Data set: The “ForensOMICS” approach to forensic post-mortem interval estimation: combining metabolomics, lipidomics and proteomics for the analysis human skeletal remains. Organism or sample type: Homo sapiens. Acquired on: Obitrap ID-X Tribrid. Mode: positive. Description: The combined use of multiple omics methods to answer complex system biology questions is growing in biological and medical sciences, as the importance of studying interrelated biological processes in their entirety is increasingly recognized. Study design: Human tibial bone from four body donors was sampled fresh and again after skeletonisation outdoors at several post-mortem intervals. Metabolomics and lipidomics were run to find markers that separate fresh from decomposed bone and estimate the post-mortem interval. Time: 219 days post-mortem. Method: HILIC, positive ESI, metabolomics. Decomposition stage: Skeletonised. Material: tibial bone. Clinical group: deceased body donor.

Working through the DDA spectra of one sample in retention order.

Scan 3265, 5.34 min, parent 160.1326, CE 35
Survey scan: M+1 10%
55.054 = 82 (C4H7+)
58.065 = 4 (C3H8N+)
59.049 = 15 (C3H7O+)
60.080 = 53 (C3H10N+)
83.049 = 10 (C5H7O+ (loss of C3H11NO))
101.059 = 64 (C5H9O2+ (loss of C3H9N))
160.133 = 100 (precursor)
Which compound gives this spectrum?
The ion is C8H18NO2+. May be an in-source fragment.

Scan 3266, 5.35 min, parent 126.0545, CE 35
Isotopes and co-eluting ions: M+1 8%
53.038 = 9 (C4H5+ (loss of C2H3NO2))
54.034 = 2 (C3H4N+ (loss of C3H4O2))
55.054 = 2 (C4H7+ (loss of C2HNO2))
56.049 = 6 (C3H6N+ (loss of C3H2O2))
57.033 = 3 (C3H5O+ (loss of C3H3NO))
70.065 = 3 (C4H8N+ (loss of C2O2))
71.012 = 7 (C3H3O2+ (loss of C3H5N))
80.049 = 3 (C5H6N+ (loss of CH2O2))
81.033 = 6 (C5H5O+ (loss of CH3NO))
84.959 = 2
98.060 = 2 (C5H8NO+ (loss of CO))
108.044 = 4 (C6H6NO+ (loss of H2O))
109.028 = 2 (C6H5O2+ (loss of NH3))
126.054 = 100 (precursor)
Annotation?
Ion C6H8NO2+, likely [M+H]+ of C6H7NO2; structure open.
Ranked candidates for C6H7NO2 [M+H]+: 2-methyl-4H-1,4-oxazepin-5-one, CC1=CNC(=O)C=CO1, p=0.06; Cc1occc(=O)c1N (in silico), p=0.04; Cc1c(N)occc1=O (in silico), p=0.03; none of these, p=0.87

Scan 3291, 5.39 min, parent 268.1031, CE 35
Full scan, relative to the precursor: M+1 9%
136.061 = 100 (C5H6N5+)
195.087 = 3
268.103 = 4 (precursor)
Identity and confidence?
Ion formula probably C10H14N5O4+.
Ranked candidates for C10H13N5O4 [M+H]+: 2-(hydroxymethyl)-5-(2-imino-1H-purin-9-yl)oxolane-3,4-diol, N=c1nc2c(c[nH]1)ncn2C1OC(CO)C(O)C1O, p=0.13; Adenosine, Nc1ncnc2c1ncn2C1OC(CO)C(O)C1O, p=0.06; Nc1nncc2c1ncn2C1OC(CO)C(O)C1O, p=0.03; none of these, p=0.78

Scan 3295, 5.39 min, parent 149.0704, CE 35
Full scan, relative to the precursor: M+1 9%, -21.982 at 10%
95.049 = 6 (C6H7O+ (loss of C2H2N2))
96.044 = 2
104.049 = 12 (C7H6N+ (loss of CH3NO))
105.033 = 1
126.054 = 2
132.044 = 63 (C8H6NO+ (loss of NH3))
149.070 = 100 (precursor)
Identity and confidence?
The ion is C8H9N2O+.

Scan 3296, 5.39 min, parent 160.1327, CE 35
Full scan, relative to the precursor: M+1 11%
55.054 = 100 (C4H7+)
59.049 = 18 (C3H7O+)
60.080 = 65 (C3H10N+)
81.982 = 5
83.049 = 12 (C5H7O+ (loss of C3H11NO))
92.052 = 6
93.036 = 5
101.059 = 58 (C5H9O2+ (loss of C3H9N))
131.953 = 5
160.133 = 93 (precursor)
Identity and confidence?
The ion is C8H18NO2+.

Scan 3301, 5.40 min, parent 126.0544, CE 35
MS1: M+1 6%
53.038 = 7 (C4H5+ (loss of C2H3NO2))
54.034 = 3 (C3H4N+ (loss of C3H4O2))
55.054 = 4 (C4H7+ (loss of C2HNO2))
56.049 = 6 (C3H6N+ (loss of C3H2O2))
57.033 = 2 (C3H5O+ (loss of C3H3NO))
70.065 = 3 (C4H8N+ (loss of C2O2))
71.012 = 6 (C3H3O2+ (loss of C3H5N))
80.049 = 4 (C5H6N+ (loss of CH2O2))
81.033 = 5 (C5H5O+ (loss of CH3NO))
84.959 = 4
98.060 = 2 (C5H8NO+ (loss of CO))
108.044 = 4 (C6H6NO+ (loss of H2O))
109.028 = 3 (C6H5O2+ (loss of NH3))
126.054 = 100 (precursor)
Best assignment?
Ion C6H8NO2+, likely [M+H]+ of C6H7NO2; structure open.
Ranked candidates for C6H7NO2 [M+H]+: 2-methyl-4H-1,4-oxazepin-5-one, CC1=CNC(=O)C=CO1, p=0.06; Cc1occc(=O)c1N (in silico), p=0.04; Cc1c(N)occc1=O (in silico), p=0.03; none of these, p=0.87

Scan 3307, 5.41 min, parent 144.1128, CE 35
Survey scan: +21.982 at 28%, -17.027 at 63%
57.044 = 25 (C2H5N2+ (loss of C4H9NO))
71.049 = 21 (C4H7O+ (loss of C2H7N3))
74.071 = 58
90.052 = 10
98.079 = 11
102.091 = 10 (C5H12NO+ (loss of CH2N2))
126.102 = 18 (C6H12N3+ (loss of H2O))
144.113 = 100 (precursor)
What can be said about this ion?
Ion C6H14N3O+, likely [M+H]+ of C6H13N3O; structure open.

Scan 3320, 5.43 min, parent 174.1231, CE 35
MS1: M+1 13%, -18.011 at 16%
55.054 = 47 (C4H7+)
56.049 = 14 (C3H6N+)
57.044 = 50 (C2H5N2+)
59.049 = 8
74.071 = 14
78.962 = 7
82.065 = 12 (C5H8N+ (loss of C2H8N2O2))
83.049 = 9 (C5H7O+ (loss of C2H9N3O))
100.075 = 35 (C5H10NO+ (loss of C2H6N2O))
101.059 = 55 (C5H9O2+ (loss of C2H7N3))
118.086 = 20 (C5H12NO2+ (loss of C2H4N2))
174.123 = 100 (precursor)
What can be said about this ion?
Ion C7H16N3O2+, likely [M+H]+ of C7H15N3O2; structure open. Class: Carboxylic acids and derivatives.
Ranked candidates for C7H15N3O2 [M+H]+: 5-[(N'-methylcarbamimidoyl)amino]pentanoic acid, CN=C(N)NCCCCC(=O)O, p=0.36; none of these, p=0.64

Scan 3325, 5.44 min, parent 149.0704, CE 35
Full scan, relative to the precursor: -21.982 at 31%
65.038 = 6 (C5H5+ (loss of C3H4N2O))
68.915 = 3
95.049 = 7 (C6H7O+ (loss of C2H2N2))
104.049 = 12 (C7H6N+ (loss of CH3NO))
108.044 = 7 (C6H6NO+ (loss of C2H3N))
114.895 = 3
121.028 = 5
126.054 = 6
132.044 = 57 (C8H6NO+ (loss of NH3))
134.829 = 3
140.975 = 4
149.070 = 100 (precursor)
What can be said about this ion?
The ion is C8H9N2O+.

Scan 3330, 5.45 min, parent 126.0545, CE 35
53.038 = 7 (C4H5+ (loss of C2H3NO2))
54.034 = 3 (C3H4N+ (loss of C3H4O2))
55.018 = 2 (C3H3O+ (loss of C3H5NO))
55.054 = 2 (C4H7+ (loss of C2HNO2))
56.049 = 4 (C3H6N+ (loss of C3H2O2))
57.033 = 3 (C3H5O+ (loss of C3H3NO))
70.065 = 3 (C4H8N+ (loss of C2O2))
71.012 = 6 (C3H3O2+ (loss of C3H5N))
80.049 = 4 (C5H6N+ (loss of CH2O2))
81.033 = 6 (C5H5O+ (loss of CH3NO))
98.060 = 3 (C5H8NO+ (loss of CO))
108.044 = 3 (C6H6NO+ (loss of H2O))
109.028 = 1 (C6H5O2+ (loss of NH3))
126.054 = 100 (precursor)
What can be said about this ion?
Ion C6H8NO2+, likely [M+H]+ of C6H7NO2; structure open.
Ranked candidates for C6H7NO2 [M+H]+: 2-methyl-4H-1,4-oxazepin-5-one, CC1=CNC(=O)C=CO1, p=0.06; Cc1occc(=O)c1N (in silico), p=0.04; Cc1c(N)occc1=O (in silico), p=0.03; none of these, p=0.87

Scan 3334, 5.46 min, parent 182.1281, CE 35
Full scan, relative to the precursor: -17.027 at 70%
70.065 = 14 (C4H8N+)
83.977 = 8
111.011 = 9
123.091 = 100 (C7H11N2+ (loss of C2H5NO))
127.000 = 12
137.107 = 12 (C8H13N2+ (loss of CH3NO))
182.128 = 38 (precursor)
What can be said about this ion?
The ion is C9H16N3O+.

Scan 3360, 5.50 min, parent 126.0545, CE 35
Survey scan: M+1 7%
53.038 = 9 (C4H5+ (loss of C2H3NO2))
54.034 = 3 (C3H4N+ (loss of C3H4O2))
55.018 = 2 (C3H3O+ (loss of C3H5NO))
55.054 = 2 (C4H7+ (loss of C2HNO2))
56.049 = 8 (C3H6N+ (loss of C3H2O2))
56.964 = 2
57.033 = 2 (C3H5O+ (loss of C3H3NO))
70.065 = 4 (C4H8N+ (loss of C2O2))
71.012 = 7 (C3H3O2+ (loss of C3H5N))
80.049 = 3 (C5H6N+ (loss of CH2O2))
81.033 = 6 (C5H5O+ (loss of CH3NO))
108.044 = 4 (C6H6NO+ (loss of H2O))
109.028 = 2 (C6H5O2+ (loss of NH3))
126.054 = 100 (precursor)
What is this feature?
Ion C6H8NO2+, likely [M+H]+ of C6H7NO2; structure open.
Ranked candidates for C6H7NO2 [M+H]+: 2-methyl-4H-1,4-oxazepin-5-one, CC1=CNC(=O)C=CO1, p=0.06; Cc1occc(=O)c1N (in silico), p=0.04; Cc1c(N)occc1=O (in silico), p=0.03; none of these, p=0.87

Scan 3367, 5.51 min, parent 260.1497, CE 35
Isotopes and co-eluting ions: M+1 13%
55.054 = 13 (C4H7+)
72.080 = 41 (C4H10N+)
97.075 = 21 (C5H9N2+)
114.102 = 43 (C5H12N3+)
129.044 = 11 (C8H5N2+)
145.882 = 7
146.002 = 8
147.055 = 85 (C8H7N2O+)
159.055 = 16 (C9H7N2O+)
177.066 = 11
201.102 = 67 (C12H13N2O+ (loss of CH5N3))
243.123 = 60 (C13H15N4O+ (loss of NH3))
260.150 = 100 (precursor)
Identity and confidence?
Ion C13H18N5O+, likely [M+H]+ of C13H17N5O; structure open.
Ranked candidates for C13H17N5O [M+H]+: 2-[4-(4-oxoquinazolin-3-yl)butyl]guanidine, NC(N)=NCCCCn1cnc2ccccc2c1=O, p=0.37; none of these, p=0.63

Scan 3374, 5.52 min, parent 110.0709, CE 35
55.989 = 4
66.033 = 9 (C4H4N+ (loss of CH4N2))
68.049 = 61 (C4H6N+ (loss of CH2N2))
93.044 = 91 (C5H5N2+ (loss of NH3))
98.907 = 5
110.071 = 100 (precursor)
Best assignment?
Ion C5H8N3+, likely [M+H]+ of C5H7N3; structure open.
Ranked candidates for C5H7N3 [M+H]+: Brunfelsamidine (Pyrrole-3-carboxamidine), NC(N)=C1C=CN=C1, p=0.15; 5-imino-4-methylpyrrol-2-amine, CC1=CC(N)=NC1=N, p=0.04; pyrrole-1-carboximidamide, N=C(N)n1cccc1, p=0.03; none of these, p=0.78

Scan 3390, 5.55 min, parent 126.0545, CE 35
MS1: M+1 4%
53.038 = 8 (C4H5+ (loss of C2H3NO2))
54.033 = 4 (C3H4N+ (loss of C3H4O2))
55.054 = 2 (C4H7+ (loss of C2HNO2))
56.049 = 9 (C3H6N+ (loss of C3H2O2))
57.033 = 3 (C3H5O+ (loss of C3H3NO))
70.065 = 4 (C4H8N+ (loss of C2O2))
71.012 = 11 (C3H3O2+ (loss of C3H5N))
79.995 = 2
80.049 = 5 (C5H6N+ (loss of CH2O2))
81.033 = 6 (C5H5O+ (loss of CH3NO))
98.060 = 3 (C5H8NO+ (loss of CO))
108.044 = 5 (C6H6NO+ (loss of H2O))
109.028 = 2 (C6H5O2+ (loss of NH3))
126.054 = 100 (precursor)
Identity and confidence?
Ion C6H8NO2+, likely [M+H]+ of C6H7NO2; structure open.
Ranked candidates for C6H7NO2 [M+H]+: 2-methyl-4H-1,4-oxazepin-5-one, CC1=CNC(=O)C=CO1, p=0.06; Cc1occc(=O)c1N (in silico), p=0.04; Cc1c(N)occc1=O (in silico), p=0.03; none of these, p=0.87

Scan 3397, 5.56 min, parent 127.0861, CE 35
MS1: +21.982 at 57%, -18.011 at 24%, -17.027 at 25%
53.990 = 8
61.942 = 9
81.053 = 10
82.065 = 12 (C5H8N+ (loss of CH3NO))
85.076 = 100 (C4H9N2+ (loss of C2H2O))
92.049 = 10 (C6H6N+ (loss of H2O + NH3))
106.919 = 10
109.076 = 21 (C6H9N2+ (loss of H2O))
110.059 = 63 (C6H8NO+ (loss of NH3))
127.086 = 17 (precursor)
Which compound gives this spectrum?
The ion is C6H11N2O+.

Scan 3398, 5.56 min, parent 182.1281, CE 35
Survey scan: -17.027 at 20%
84.080 = 11 (C5H10N+ (loss of C4H6N2O))
95.060 = 8 (C5H7N2+ (loss of C4H9NO))
111.091 = 19 (C6H11N2+ (loss of C3H5NO))
137.107 = 100 (C8H13N2+ (loss of CH3NO))
182.128 = 76 (precursor)
Which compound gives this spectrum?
Ion C9H16N3O+, likely [M+H]+ of C9H15N3O; structure open. Class: Carboxylic acids and derivatives.

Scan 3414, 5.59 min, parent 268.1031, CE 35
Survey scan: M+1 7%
136.061 = 100 (C5H6N5+)
268.103 = 3 (precursor)
Identity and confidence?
The ion is C10H14N5O4+.
Ranked candidates for C10H13N5O4 [M+H]+: 2-(hydroxymethyl)-5-(2-imino-1H-purin-9-yl)oxolane-3,4-diol, N=c1nc2c(c[nH]1)ncn2C1OC(CO)C(O)C1O, p=0.12; Adenosine, Nc1ncnc2c1ncn2C1OC(CO)C(O)C1O, p=0.06; none of these, p=0.82

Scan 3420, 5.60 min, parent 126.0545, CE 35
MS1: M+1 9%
53.038 = 7 (C4H5+ (loss of C2H3NO2))
53.040 = 1
54.034 = 2 (C3H4N+ (loss of C3H4O2))
55.017 = 1 (C3H3O+ (loss of C3H5NO))
55.054 = 2 (C4H7+ (loss of C2HNO2))
56.049 = 5 (C3H6N+ (loss of C3H2O2))
70.065 = 3 (C4H8N+ (loss of C2O2))
71.012 = 6 (C3H3O2+ (loss of C3H5N))
80.049 = 5 (C5H6N+ (loss of CH2O2))
81.033 = 5 (C5H5O+ (loss of CH3NO))
84.080 = 2
108.044 = 3 (C6H6NO+ (loss of H2O))
109.028 = 3 (C6H5O2+ (loss of NH3))
126.054 = 100 (precursor)
Annotation?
Ion C6H8NO2+, likely [M+H]+ of C6H7NO2; structure open.
Ranked candidates for C6H7NO2 [M+H]+: 2-methyl-4H-1,4-oxazepin-5-one, CC1=CNC(=O)C=CO1, p=0.06; Cc1occc(=O)c1N (in silico), p=0.04; Cc1c(N)occc1=O (in silico), p=0.03; none of these, p=0.87

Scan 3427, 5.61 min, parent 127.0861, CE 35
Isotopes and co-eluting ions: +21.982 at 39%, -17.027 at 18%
61.912 = 11
84.963 = 11
85.076 = 100 (C4H9N2+ (loss of C2H2O))
88.902 = 11
109.076 = 28 (C6H9N2+ (loss of H2O))
110.059 = 68 (C6H8NO+ (loss of NH3))
127.086 = 37 (precursor)
What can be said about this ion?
Ion C6H11N2O+, likely [M+H]+ of C6H10N2O; structure open.

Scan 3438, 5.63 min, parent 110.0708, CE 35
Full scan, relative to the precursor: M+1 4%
56.049 = 2
66.033 = 5 (C4H4N+ (loss of CH4N2))
68.049 = 54 (C4H6N+ (loss of CH2N2))
93.044 = 100 (C5H5N2+ (loss of NH3))
110.071 = 52 (precursor)
What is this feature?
Ion C5H8N3+, likely [M+H]+ of C5H7N3; structure open.
Ranked candidates for C5H7N3 [M+H]+: Brunfelsamidine (Pyrrole-3-carboxamidine), NC(N)=C1C=CN=C1, p=0.15; 5-imino-4-methylpyrrol-2-amine, CC1=CC(N)=NC1=N, p=0.04; pyrrole-1-carboximidamide, N=C(N)n1cccc1, p=0.03; none of these, p=0.78

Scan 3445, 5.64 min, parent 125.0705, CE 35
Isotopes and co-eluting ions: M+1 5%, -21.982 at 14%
51.933 = 2
51.935 = 2
53.912 = 2
63.074 = 2
80.049 = 2
81.044 = 13 (C4H5N2+ (loss of C2H4O))
82.052 = 10
83.060 = 2 (C4H7N2+ (loss of C2H2O))
95.060 = 5 (C5H7N2+ (loss of CH2O))
95.880 = 2
106.916 = 2
107.060 = 62 (C6H7N2+ (loss of H2O))
125.070 = 100 (precursor)
Best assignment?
Ion C6H9N2O+, likely [M+H]+ of C6H8N2O; structure open.
Ranked candidates for C6H8N2O [M+H]+: 6,7-dihydro-5H-pyrrolo[1,2-a]imidazol-6-ol, OC1Cc2nccn2C1, p=0.27; 3-(1H-imidazol-5-yl)prop-1-en-1-ol, OC=CCc1cnc[nH]1, p=0.08; none of these, p=0.65

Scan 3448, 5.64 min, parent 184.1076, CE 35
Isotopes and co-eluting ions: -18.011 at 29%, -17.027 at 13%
55.054 = 42 (C4H7+)
64.933 = 9
84.055 = 100 (C3H6N3+)
101.059 = 18 (C5H9O2+ (loss of C3H5N3))
184.107 = 71 (precursor)
What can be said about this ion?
Ion C8H14N3O2+, likely [M+H]+ of C8H13N3O2; structure open.

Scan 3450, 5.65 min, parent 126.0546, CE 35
53.038 = 8 (C4H5+ (loss of C2H3NO2))
54.034 = 4 (C3H4N+ (loss of C3H4O2))
55.018 = 2 (C3H3O+ (loss of C3H5NO))
55.054 = 3 (C4H7+ (loss of C2HNO2))
56.049 = 7 (C3H6N+ (loss of C3H2O2))
57.033 = 3 (C3H5O+ (loss of C3H3NO))
70.065 = 2 (C4H8N+ (loss of C2O2))
71.013 = 8 (C3H3O2+ (loss of C3H5N))
80.049 = 2 (C5H6N+ (loss of CH2O2))
81.033 = 5 (C5H5O+ (loss of CH3NO))
108.044 = 5 (C6H6NO+ (loss of H2O))
108.063 = 3
109.028 = 3 (C6H5O2+ (loss of NH3))
126.055 = 100 (precursor)
Identity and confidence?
Ion C6H8NO2+, likely [M+H]+ of C6H7NO2; structure open.
Ranked candidates for C6H7NO2 [M+H]+: 2-methyl-4H-1,4-oxazepin-5-one, CC1=CNC(=O)C=CO1, p=0.06; Cc1occc(=O)c1N (in silico), p=0.04; Cc1c(N)occc1=O (in silico), p=0.03; none of these, p=0.87

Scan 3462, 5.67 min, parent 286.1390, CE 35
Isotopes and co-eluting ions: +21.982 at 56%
70.065 = 100 (C4H8N+)
100.039 = 6 (C4H6NO2+)
101.017 = 4
187.107 = 52 (C8H15N2O3+ (loss of C4H5NO2))
Identity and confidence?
The ion is C12H20N3O5+.

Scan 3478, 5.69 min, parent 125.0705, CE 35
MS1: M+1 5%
54.034 = 1
80.049 = 2
81.044 = 15 (C4H5N2+ (loss of C2H4O))
82.052 = 11
95.060 = 4 (C5H7N2+ (loss of CH2O))
96.068 = 2
107.060 = 67 (C6H7N2+ (loss of H2O))
125.070 = 100 (precursor)
Identity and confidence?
Ion C6H9N2O+, likely [M+H]+ of C6H8N2O; structure open.
Ranked candidates for C6H8N2O [M+H]+: 6,7-dihydro-5H-pyrrolo[1,2-a]imidazol-6-ol, OC1Cc2nccn2C1, p=0.27; 3-(1H-imidazol-5-yl)prop-1-en-1-ol, OC=CCc1cnc[nH]1, p=0.08; none of these, p=0.65

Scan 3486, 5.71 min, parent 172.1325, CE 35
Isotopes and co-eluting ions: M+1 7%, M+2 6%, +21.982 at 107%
58.065 = 19 (C3H8N+)
70.065 = 15 (C4H8N+)
72.044 = 4 (C3H6NO+)
73.922 = 2
98.096 = 5 (C6H12N+ (loss of C3H6O2))
114.091 = 3 (C6H12NO+ (loss of C3H6O))
137.082 = 3
163.886 = 3
172.133 = 100 (precursor)
Annotation?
The ion is C9H18NO2+.
Ranked candidates for C9H18NO2 [M]+: (1,1-dimethylpiperidin-1-ium-4-yl) acetate, CC(=O)OC1CC[N+](C)(C)CC1, p=0.13; none of these, p=0.87

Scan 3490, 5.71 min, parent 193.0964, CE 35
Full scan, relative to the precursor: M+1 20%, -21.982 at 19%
59.038 = 3
59.049 = 4 (C3H7O+)
62.060 = 8 (C2H8NO+)
104.049 = 4 (C7H6N+ (loss of C3H7NO2))
112.104 = 2
132.044 = 37 (C8H6NO+ (loss of C2H7NO))
149.070 = 4 (C8H9N2O+ (loss of C2H4O))
161.070 = 6 (C9H9N2O+ (loss of CH4O))
164.852 = 3
175.086 = 5 (C10H11N2O+ (loss of H2O))
178.208 = 3
193.096 = 100 (precursor)
Identity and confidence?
The ion is C10H13N2O2+.

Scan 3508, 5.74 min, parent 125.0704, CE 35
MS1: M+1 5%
54.034 = 2
80.049 = 1
81.044 = 11 (C4H5N2+ (loss of C2H4O))
82.052 = 10
83.060 = 1
95.060 = 3 (C5H7N2+ (loss of CH2O))
96.068 = 1
107.060 = 56 (C6H7N2+ (loss of H2O))
125.070 = 100 (precursor)
Annotation?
Ion C6H9N2O+, likely [M+H]+ of C6H8N2O; structure open.
Ranked candidates for C6H8N2O [M+H]+: 6,7-dihydro-5H-pyrrolo[1,2-a]imidazol-6-ol, OC1Cc2nccn2C1, p=0.27; 3-(1H-imidazol-5-yl)prop-1-en-1-ol, OC=CCc1cnc[nH]1, p=0.08; none of these, p=0.65

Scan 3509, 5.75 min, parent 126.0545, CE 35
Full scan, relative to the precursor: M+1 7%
53.038 = 7 (C4H5+ (loss of C2H3NO2))
54.034 = 4 (C3H4N+ (loss of C3H4O2))
55.018 = 2 (C3H3O+ (loss of C3H5NO))
55.054 = 3 (C4H7+ (loss of C2HNO2))
56.049 = 5 (C3H6N+ (loss of C3H2O2))
70.065 = 3 (C4H8N+ (loss of C2O2))
71.012 = 10 (C3H3O2+ (loss of C3H5N))
80.049 = 4 (C5H6N+ (loss of CH2O2))
81.033 = 7 (C5H5O+ (loss of CH3NO))
98.060 = 2 (C5H8NO+ (loss of CO))
108.044 = 4 (C6H6NO+ (loss of H2O))
108.063 = 5
109.028 = 2 (C6H5O2+ (loss of NH3))
126.054 = 100 (precursor)
Identity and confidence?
Ion C6H8NO2+, likely [M+H]+ of C6H7NO2; structure open.
Ranked candidates for C6H7NO2 [M+H]+: 2-methyl-4H-1,4-oxazepin-5-one, CC1=CNC(=O)C=CO1, p=0.06; Cc1occc(=O)c1N (in silico), p=0.04; Cc1c(N)occc1=O (in silico), p=0.03; none of these, p=0.87

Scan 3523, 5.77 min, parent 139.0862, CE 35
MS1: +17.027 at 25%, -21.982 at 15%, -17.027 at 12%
81.044 = 12 (C4H5N2+ (loss of C3H6O))
82.052 = 14
83.060 = 4 (C4H7N2+ (loss of C3H4O))
95.060 = 7 (C5H7N2+ (loss of C2H4O))
96.068 = 3
98.984 = 4
109.076 = 3 (C6H9N2+ (loss of CH2O))
121.039 = 6
121.076 = 15 (C7H9N2+ (loss of H2O))
123.091 = 5
124.099 = 6
139.086 = 100 (precursor)
What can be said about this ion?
Ion C7H11N2O+, likely [M+H]+ of C7H10N2O; structure open.

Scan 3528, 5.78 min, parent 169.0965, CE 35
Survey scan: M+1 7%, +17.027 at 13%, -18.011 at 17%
57.896 = 5
70.065 = 5 (C4H8N+ (loss of C4H5NO2))
81.044 = 25 (C4H5N2+ (loss of C4H8O2))
82.052 = 16
82.065 = 6 (C5H8N+ (loss of C3H5NO2))
95.060 = 17 (C5H7N2+ (loss of C3H6O2))
96.068 = 7
109.076 = 36 (C6H9N2+ (loss of C2H4O2))
123.091 = 100 (C7H11N2+ (loss of CH2O2))
141.839 = 4
151.086 = 90 (C8H11N2O+ (loss of H2O))
169.097 = 32 (precursor)
Best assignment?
Ion C8H13N2O2+, likely [M+H]+ of C8H12N2O2; structure open.
Ranked candidates for C8H12N2O2 [M+H]+: 4-(1-methylimidazol-4-yl)butanoic acid, Cn1cnc(CCCC(=O)O)c1, p=0.17; 4-(1-methylimidazol-2-yl)butanoic acid, Cn1ccnc1CCCC(=O)O, p=0.09; none of these, p=0.74

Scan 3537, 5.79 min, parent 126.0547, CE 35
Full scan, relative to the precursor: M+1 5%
53.038 = 11 (C4H5+ (loss of C2H3NO2))
54.034 = 5 (C3H4N+ (loss of C3H4O2))
55.018 = 2 (C3H3O+ (loss of C3H5NO))
55.054 = 3 (C4H7+ (loss of C2HNO2))
56.049 = 5 (C3H6N+ (loss of C3H2O2))
70.065 = 5 (C4H8N+ (loss of C2O2))
71.012 = 7 (C3H3O2+ (loss of C3H5N))
80.049 = 4 (C5H6N+ (loss of CH2O2))
81.033 = 8 (C5H5O+ (loss of CH3NO))
98.060 = 2 (C5H8NO+ (loss of CO))
108.044 = 6 (C6H6NO+ (loss of H2O))
108.063 = 3
109.028 = 4 (C6H5O2+ (loss of NH3))
126.054 = 100 (precursor)
Best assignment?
Ion C6H8NO2+, likely [M+H]+ of C6H7NO2; structure open.
Ranked candidates for C6H7NO2 [M+H]+: 2-methyl-4H-1,4-oxazepin-5-one, CC1=CNC(=O)C=CO1, p=0.06; Cc1occc(=O)c1N (in silico), p=0.04; Cc1c(N)occc1=O (in silico), p=0.03; none of these, p=0.87
